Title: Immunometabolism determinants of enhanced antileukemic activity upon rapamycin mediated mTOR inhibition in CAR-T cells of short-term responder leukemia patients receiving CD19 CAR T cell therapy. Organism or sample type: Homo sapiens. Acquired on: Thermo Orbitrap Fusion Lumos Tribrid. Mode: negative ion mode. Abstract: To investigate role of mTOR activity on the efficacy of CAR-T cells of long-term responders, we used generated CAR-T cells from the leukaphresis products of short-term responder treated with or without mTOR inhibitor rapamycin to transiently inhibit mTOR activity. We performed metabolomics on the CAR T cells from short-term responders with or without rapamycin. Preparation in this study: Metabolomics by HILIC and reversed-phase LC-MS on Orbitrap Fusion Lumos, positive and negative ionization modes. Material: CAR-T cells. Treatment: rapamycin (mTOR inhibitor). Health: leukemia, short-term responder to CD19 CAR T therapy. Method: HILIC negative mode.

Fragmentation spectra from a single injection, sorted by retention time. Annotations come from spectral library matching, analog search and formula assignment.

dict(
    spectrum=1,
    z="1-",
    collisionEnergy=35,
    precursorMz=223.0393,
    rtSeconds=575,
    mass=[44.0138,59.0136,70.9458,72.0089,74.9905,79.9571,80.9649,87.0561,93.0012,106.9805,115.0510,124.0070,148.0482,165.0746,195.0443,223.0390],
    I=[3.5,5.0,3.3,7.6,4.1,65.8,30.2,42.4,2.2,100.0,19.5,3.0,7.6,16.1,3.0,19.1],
    ann=["","C2H3O2-","","C2H2NO2-","C2H3OS-","","HO3S-","C3H7N2O-","","C2H3O3S-","C4H7N2O2-","","","","","C6H11N2O5S- (precursor)"]
)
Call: Likely formula C6H12N2O5S ([M-H]-, ion C6H11N2O5S-). Class: Carboxylic acids and derivatives. (p = 0.99).
Candidates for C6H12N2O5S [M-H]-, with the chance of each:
CC(NC=O)C(=O)NCCS(=O)(=O)O (in silico): 13%
not listed: 87%

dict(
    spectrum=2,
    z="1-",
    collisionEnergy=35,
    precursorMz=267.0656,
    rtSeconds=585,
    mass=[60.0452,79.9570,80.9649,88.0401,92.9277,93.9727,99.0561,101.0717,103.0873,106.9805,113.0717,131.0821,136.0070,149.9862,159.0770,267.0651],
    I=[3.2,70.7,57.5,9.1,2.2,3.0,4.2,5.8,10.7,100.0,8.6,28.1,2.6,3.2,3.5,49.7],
    ann=["","","HO3S-","C3H6NO2-","","","C4H7N2O-","C4H9N2O-","C4H11N2O-","C2H3O3S-","C5H9N2O-","C5H11N2O2-","","","","C8H15N2O6S- (precursor)"]
)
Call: Likely formula C8H16N2O6S ([M-H]-, ion C8H15N2O6S-). (p = 0.98).
Candidates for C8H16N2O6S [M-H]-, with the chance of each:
O=CN(CCO)CCN(C=O)CCS(=O)(=O)O: 48%
not listed: 52%

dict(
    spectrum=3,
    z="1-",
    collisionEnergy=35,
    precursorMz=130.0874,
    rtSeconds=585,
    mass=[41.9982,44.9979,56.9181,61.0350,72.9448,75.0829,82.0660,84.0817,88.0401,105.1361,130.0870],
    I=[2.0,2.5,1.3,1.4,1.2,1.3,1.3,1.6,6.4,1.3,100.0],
    ann=["CNO-","CHO2-","","","","","C5H8N-","C5H10N-","C3H6NO2-","","C6H12NO2- (precursor)"]
)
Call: Ion formula C6H12NO2-; adduct and structure open. Class: Carboxylic acids and derivatives. (p = 1.00)

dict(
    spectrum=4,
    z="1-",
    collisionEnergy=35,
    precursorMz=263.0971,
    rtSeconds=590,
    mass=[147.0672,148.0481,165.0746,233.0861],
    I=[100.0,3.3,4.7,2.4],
    ann=["C7H7N4-","","C10H13S-",""]
)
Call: Level 4: C12H16N4OS | [M-H]-.

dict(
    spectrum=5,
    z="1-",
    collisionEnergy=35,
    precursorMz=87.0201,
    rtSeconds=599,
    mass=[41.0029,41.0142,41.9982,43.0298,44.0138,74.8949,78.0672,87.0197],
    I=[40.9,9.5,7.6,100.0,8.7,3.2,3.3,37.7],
    ann=["","","CNO-","","CH2NO-","","","C2H3N2O2- (precursor)"]
)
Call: Ion formula C2H3N2O2-; adduct and structure open. Class: Carboxylic acids and derivatives. (p = 0.99)

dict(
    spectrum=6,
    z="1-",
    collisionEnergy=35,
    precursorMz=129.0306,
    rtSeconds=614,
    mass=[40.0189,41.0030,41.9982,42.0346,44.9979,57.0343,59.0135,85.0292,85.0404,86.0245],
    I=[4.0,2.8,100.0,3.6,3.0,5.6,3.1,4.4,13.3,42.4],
    ann=["","","CNO-","","","C3H5O-","","","C3H5N2O-","C3H4NO2-"]
)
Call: Ion formula C4H5N2O3-; adduct and structure open. Class: Carboxylic acids and derivatives. (p = 1.00)

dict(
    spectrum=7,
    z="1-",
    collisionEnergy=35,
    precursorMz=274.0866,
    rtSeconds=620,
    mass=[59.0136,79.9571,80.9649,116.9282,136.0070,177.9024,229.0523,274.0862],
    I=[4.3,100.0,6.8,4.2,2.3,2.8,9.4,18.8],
    ann=["C2H3O2-","","HO3S-","","","","","C10H16N3O4S- (precursor)"]
)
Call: Likely formula C10H17N3O4S ([M-H]-, ion C10H16N3O4S-). (p = 0.99).
Candidates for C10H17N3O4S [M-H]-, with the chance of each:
Nc1ccc(N(CCO)CCS(=O)(=O)O)cc1N (in silico): 19%
not listed: 81%

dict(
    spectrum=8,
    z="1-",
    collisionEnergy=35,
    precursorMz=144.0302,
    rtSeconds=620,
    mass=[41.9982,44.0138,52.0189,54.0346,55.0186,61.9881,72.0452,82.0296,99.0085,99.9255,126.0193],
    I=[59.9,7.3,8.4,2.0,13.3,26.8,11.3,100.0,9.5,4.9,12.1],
    ann=["CNO-","CH2NO-","C3H2N-","","C3H3O-","","C3H6NO-","C4H4NO-","C4H3O3-","","C5H4NO3-"]
)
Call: Ion formula C5H6NO4-; adduct and structure open. (p = 1.00)

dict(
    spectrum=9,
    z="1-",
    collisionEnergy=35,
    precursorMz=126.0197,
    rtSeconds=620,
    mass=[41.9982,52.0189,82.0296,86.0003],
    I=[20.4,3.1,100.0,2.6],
    ann=["CNO-","","C4H4NO-",""]
)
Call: Likely formula C5H5NO3 ([M-H]-, ion C5H4NO3-). (p = 0.99).
Candidates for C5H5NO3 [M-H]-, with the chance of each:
5-oxo-1,2-dihydropyrrole-3-carboxylic acid, O=C1C=C(C(=O)O)CN1: 24%
1H-Pyrrole-2-carboxylic acid, 4,5-dihydro-5-oxo-, O=C1CC=C(C(=O)O)N1: 5%
4-isocyanatobut-2-enoic acid, O=C=NCC=CC(=O)O: 4%
not listed: 67%

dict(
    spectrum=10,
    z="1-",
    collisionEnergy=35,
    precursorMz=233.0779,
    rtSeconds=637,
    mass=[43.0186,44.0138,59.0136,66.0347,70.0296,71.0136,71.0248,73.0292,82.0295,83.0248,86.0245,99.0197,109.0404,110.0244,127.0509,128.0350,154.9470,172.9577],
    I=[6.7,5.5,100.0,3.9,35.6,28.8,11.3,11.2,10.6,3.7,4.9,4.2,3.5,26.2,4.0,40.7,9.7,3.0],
    ann=["C2H3O-","CH2NO-","C2H3O2-","","C3H4NO-","C3H3O2-","C2H3N2O-","C3H5O2-","C4H4NO-","","C3H4NO2-","C3H3N2O2-","","C5H4NO2-","C5H7N2O2-","C5H6NO3-","",""]
)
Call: Likely formula C8H14N2O6 ([M-H]-, ion C8H13N2O6-). (p = 0.87)

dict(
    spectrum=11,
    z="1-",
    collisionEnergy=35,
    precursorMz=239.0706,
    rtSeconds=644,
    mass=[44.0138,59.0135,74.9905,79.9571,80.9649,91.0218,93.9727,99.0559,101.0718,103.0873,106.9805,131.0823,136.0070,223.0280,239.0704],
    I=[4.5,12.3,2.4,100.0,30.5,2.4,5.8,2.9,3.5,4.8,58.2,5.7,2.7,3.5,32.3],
    ann=["CH2NO-","C2H3O2-","","","HO3S-","","","","","C4H11N2O-","C2H3O3S-","C5H11N2O2-","","","C7H15N2O5S- (precursor)"]
)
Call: Likely formula C7H16N2O5S ([M-H]-, ion C7H15N2O5S-). (p = 0.99)

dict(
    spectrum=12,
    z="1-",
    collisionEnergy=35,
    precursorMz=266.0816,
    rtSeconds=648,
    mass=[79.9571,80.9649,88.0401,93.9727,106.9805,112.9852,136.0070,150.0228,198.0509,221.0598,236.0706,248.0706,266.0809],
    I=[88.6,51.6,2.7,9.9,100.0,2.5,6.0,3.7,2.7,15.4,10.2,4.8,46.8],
    ann=["","HO3S-","","","C2H3O3S-","","C3H6NO3S-","","","C7H13N2O4S-","C7H14N3O4S-","C8H14N3O4S-","C8H16N3O5S- (precursor)"]
)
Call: Likely formula C8H17N3O5S ([M-H]-, ion C8H16N3O5S-). Class: Carboxylic acids and derivatives. (p = 0.94)

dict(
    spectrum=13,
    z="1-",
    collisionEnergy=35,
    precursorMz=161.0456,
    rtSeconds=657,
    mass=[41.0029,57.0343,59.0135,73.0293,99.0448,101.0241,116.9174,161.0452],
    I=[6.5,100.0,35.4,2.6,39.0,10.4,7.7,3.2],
    ann=["C2HO-","C3H5O-","C2H3O2- acetate or sugar cross-ring ion","","C5H7O2-","C4H5O3- (*C(C)(O)CC(=O)O)","","C6H9O5- (precursor)"]
)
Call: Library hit: Meglutol; C6H10O5; [M-H]-; CC(O)(CC(=O)O)CC(=O)O. Class: Lipids and lipid-like molecules / Fatty Acyls.

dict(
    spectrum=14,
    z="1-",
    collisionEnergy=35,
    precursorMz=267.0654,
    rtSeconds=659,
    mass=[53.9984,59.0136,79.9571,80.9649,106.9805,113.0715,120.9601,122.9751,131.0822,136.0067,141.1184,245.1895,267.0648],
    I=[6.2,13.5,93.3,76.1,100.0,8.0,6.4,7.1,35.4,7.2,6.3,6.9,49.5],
    ann=["C2NO-","C2H3O2-","","HO3S-","C2H3O3S-","C5H9N2O-","C2HO4S-","C2H3O4S-","C5H11N2O2-","C3H6NO3S-","","","C8H15N2O6S- (precursor)"]
)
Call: Likely formula C8H16N2O6S ([M-H]-, ion C8H15N2O6S-). (p = 0.97).
Candidates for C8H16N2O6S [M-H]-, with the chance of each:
O=CN(CCO)CCN(C=O)CCS(=O)(=O)O: 48%
not listed: 52%

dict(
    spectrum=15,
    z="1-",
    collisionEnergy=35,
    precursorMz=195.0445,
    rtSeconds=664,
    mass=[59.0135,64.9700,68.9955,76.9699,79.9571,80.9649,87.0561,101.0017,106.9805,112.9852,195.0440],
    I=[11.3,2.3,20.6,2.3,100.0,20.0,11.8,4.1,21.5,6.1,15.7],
    ann=["C2H3O2-","","","","","HO3S-","C3H7N2O-","","C2H3O3S-","","C5H11N2O4S- (precursor)"]
)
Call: Likely formula C5H12N2O4S ([M-H]-, ion C5H11N2O4S-). (p = 0.99).
Candidates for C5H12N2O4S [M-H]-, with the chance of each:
2-(2-aminopropanoylamino)ethanesulfonic acid, CC(N)C(=O)NCCS(=O)(=O)O: 30%
CCCN(CCS(=O)(=O)O)N=O (in silico): 4%
not listed: 66%

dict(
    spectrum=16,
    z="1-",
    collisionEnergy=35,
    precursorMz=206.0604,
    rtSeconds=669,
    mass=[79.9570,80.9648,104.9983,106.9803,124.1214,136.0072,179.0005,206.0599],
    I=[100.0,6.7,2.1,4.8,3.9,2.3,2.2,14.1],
    ann=["","HO3S-","","C2H3O3S-","","","","C6H12N3O3S- (precursor)"]
)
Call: Likely formula C6H13N3O3S ([M-H]-, ion C6H12N3O3S-). Class: Organic sulfonic acids and derivatives. (p = 0.94).
Candidates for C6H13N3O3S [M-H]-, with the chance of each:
O=S(=O)(O)CCNCC1=NCCN1 (in silico): 15%
O=S(=O)(O)CCNC1=NCCCN1 (in silico): 6%
not listed: 79%

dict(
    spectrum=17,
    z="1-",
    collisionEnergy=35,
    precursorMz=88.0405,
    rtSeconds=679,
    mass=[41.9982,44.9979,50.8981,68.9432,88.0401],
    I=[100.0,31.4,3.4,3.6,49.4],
    ann=["CNO-","CHO2-","","","C3H6NO2- (precursor)"]
)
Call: Ion formula C3H6NO2-; adduct and structure open. (p = 1.00).
Candidates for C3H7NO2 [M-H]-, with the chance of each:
Alanine, CC(N)C(=O)O: 14%
Lactamide, CC(O)C(N)=O: 3%
not listed: 83%

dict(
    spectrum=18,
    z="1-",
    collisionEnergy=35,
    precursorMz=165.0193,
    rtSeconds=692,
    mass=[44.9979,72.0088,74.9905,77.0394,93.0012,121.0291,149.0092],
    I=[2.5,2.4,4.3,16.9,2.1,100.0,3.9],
    ann=["","","","C6H5-","","C7H5O2-",""]
)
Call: Likely formula C8H6O4 ([M-H]-, ion C8H5O4-). Class: Benzene and substituted derivatives. (p = 1.00).
Candidates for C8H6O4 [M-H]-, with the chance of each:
Terephthalic acid, O=C(O)c1ccc(C(=O)O)cc1: 14%
not listed: 86%

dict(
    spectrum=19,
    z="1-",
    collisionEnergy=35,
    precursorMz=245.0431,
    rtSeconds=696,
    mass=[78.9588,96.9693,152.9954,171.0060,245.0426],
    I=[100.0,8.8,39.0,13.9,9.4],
    ann=["O3P-","H2O4P-","C3H6O5P-","C3H8O6P-","C6H14O8P- (precursor)"]
)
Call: Ion formula C6H14O8P-; adduct and structure open. (p = 1.00)

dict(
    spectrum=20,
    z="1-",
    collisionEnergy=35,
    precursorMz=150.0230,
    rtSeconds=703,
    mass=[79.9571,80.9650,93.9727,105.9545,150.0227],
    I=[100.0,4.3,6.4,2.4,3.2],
    ann=["","HO3S-","","","C4H8NO3S- (precursor)"]
)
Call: Likely formula C4H9NO3S ([M-H]-, ion C4H8NO3S-). Class: Organic sulfonic acids and derivatives. (p = 0.98).
Candidates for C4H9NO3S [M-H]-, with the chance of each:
2-(aziridin-1-yl)ethanesulfonic acid, O=S(=O)(O)CCN1CC1: 41%
2-(ethenylamino)ethanesulfonic acid, C=CNCCS(=O)(=O)O: 21%
not listed: 38%

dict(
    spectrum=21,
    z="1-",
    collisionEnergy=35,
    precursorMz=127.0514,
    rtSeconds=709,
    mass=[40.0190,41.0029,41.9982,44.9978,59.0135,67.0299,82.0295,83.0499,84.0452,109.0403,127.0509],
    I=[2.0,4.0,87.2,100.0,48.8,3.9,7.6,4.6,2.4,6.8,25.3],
    ann=["","C2HO-","CNO-","CHO2-","C2H3O2-","","C4H4NO-","","","C5H5N2O-","C5H7N2O2- (precursor)"]
)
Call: Ion formula C5H7N2O2-; adduct and structure open. (p = 0.99)

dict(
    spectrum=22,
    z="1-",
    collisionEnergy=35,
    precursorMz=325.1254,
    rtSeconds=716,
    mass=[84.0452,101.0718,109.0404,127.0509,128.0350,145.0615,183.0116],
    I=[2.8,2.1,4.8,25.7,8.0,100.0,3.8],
    ann=["","","C5H5N2O-","C5H7N2O2-","C5H6NO3-","C5H9N2O3-",""]
)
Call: Precursor ion composition C11H21N2O9-; no structure assigned.

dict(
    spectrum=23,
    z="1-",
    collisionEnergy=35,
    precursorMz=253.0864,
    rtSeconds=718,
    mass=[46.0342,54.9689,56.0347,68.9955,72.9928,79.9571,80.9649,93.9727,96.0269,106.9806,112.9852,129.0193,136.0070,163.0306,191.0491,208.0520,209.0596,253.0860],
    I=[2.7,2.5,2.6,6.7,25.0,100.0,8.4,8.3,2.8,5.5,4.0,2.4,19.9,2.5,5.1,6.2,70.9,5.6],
    ann=["","","","","C2HO3-","","HO3S-","","","C2H3O3S-","","","C3H6NO3S-","","C6H11N2O3S-","","C6H13N2O4S-","C8H17N2O5S- (precursor)"]
)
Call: Likely formula C8H18N2O5S ([M-H]-, ion C8H17N2O5S-). Class: Diazinanes. (p = 0.97).
Candidates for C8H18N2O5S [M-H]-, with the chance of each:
O=S(=O)(O)CCN1CC[N+]([O-])(CCO)CC1 (in silico): 13%
not listed: 87%

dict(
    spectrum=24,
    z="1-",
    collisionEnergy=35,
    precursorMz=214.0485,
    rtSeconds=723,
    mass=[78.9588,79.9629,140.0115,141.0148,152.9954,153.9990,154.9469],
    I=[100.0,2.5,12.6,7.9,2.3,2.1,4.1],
    ann=["O3P-","","C2H7NO4P-","","","",""]
)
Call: Ion formula C5H13NO6P-; adduct and structure open. Class: Glycerophospholipids. (p = 1.00)

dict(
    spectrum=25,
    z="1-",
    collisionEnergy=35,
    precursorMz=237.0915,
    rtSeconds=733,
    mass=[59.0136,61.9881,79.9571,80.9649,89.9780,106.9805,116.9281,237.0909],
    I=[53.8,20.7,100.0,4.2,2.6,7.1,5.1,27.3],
    ann=["C2H3O2-","","","HO3S-","","C2H3O3S-","","C8H17N2O4S- (precursor)"]
)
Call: Ion formula C8H17N2O4S-; adduct and structure open. Class: Diazinanes. (p = 1.00)

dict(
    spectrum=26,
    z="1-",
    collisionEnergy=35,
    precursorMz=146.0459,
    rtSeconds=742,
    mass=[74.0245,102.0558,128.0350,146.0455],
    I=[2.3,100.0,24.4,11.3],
    ann=["","C4H8NO2-","C5H6NO3-","C5H8NO4- (precursor)"]
)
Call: Ion formula C5H8NO4-; adduct and structure open. Class: Carboxylic acids and derivatives. (p = 1.00)

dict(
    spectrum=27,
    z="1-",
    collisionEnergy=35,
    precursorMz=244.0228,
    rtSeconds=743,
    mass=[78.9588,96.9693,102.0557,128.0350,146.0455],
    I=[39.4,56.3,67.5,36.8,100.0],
    ann=["O3P-","H2O4P-","C4H8NO2-","C5H6NO3-","C5H8NO4-"]
)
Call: Tentative composition C5H11NO8P-. Class: Carboxylic acids and derivatives. (p = 0.72)

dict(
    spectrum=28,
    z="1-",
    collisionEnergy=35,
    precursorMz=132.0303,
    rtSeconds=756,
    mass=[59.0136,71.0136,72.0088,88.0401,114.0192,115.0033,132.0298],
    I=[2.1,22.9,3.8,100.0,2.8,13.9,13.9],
    ann=["","C3H3O2-","","C3H6NO2-","","C4H3O4-","C4H6NO4- (precursor)"]
)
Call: Ion formula C4H6NO4-; adduct and structure open. Class: Carboxylic acids and derivatives. (p = 1.00)

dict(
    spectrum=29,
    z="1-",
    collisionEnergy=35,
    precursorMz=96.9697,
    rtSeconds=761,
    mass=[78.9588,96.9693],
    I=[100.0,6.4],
    ann=["O3P-","H2O4P- (precursor)"]
)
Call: Ion formula H2O4P-; adduct and structure open. Possibly formed in the source. (p = 0.97)
